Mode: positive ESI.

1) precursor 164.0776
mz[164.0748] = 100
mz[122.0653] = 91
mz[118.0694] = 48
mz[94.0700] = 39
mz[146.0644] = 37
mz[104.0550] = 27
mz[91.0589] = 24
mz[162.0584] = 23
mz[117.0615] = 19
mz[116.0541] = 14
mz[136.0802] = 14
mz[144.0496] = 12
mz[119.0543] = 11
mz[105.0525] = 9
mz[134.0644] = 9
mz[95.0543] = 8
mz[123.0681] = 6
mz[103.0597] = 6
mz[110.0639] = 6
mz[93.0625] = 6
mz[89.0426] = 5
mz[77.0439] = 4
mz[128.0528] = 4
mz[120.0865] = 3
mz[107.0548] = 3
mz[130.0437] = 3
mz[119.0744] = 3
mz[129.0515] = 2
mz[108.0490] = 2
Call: Composition C6H14NO2S+; not identified further. tR 3.3 min.
Peak formulas, by exact mass: 164.0748: precursor; 146.0644: C6H12NOS+; 136.0802: C5H14NOS+; 134.0644: C5H12NOS+; 128.0528: C6H10NS+; 122.0653: C4H12NOS+; 119.0543: C5H11OS+; 118.0694: C5H12NS+; 116.0541: C5H10NS+; 103.0597: C5H11S+; 91.0589: C4H11S+; 89.0426: C4H9S+; 77.0439: C3H9S+

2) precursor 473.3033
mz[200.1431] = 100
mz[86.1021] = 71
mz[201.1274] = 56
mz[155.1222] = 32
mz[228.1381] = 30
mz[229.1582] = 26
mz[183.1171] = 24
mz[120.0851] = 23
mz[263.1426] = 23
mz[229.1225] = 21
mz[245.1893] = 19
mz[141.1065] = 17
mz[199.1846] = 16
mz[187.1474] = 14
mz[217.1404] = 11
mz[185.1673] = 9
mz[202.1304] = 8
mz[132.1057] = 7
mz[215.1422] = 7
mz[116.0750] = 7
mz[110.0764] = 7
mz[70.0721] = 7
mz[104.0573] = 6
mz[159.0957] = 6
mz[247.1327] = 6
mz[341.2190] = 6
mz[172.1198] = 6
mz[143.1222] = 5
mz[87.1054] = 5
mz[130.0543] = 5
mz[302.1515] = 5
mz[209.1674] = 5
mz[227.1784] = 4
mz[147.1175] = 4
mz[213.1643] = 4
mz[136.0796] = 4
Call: Ion C22H41N4O7+, likely [M+H]+ of C22H40N4O7; structure open. tR 3.9 min.
Peak formulas, by exact mass: 341.2190: C16H29N4O4+; 227.1784: C12H23N2O2+; 215.1422: C10H19N2O3+; 213.1643: C16H21+; 209.1674: C12H21N2O+; 200.1431: C14H18N+; 185.1673: C10H21N2O+; 183.1171: C14H15+; 147.1175: C11H15+

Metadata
Sample origin: Mus musculus
Acquired on: impact
Method: LC-MS C18 positive ESI, maXis Impact
Material: feces
Time: day 24 post-infection
Extract: 50% methanol
Treatment: uninfected control
Infection phase: post
Health: healthy
Latitude and longitude as deposited: 32.84 N, 117.26 W
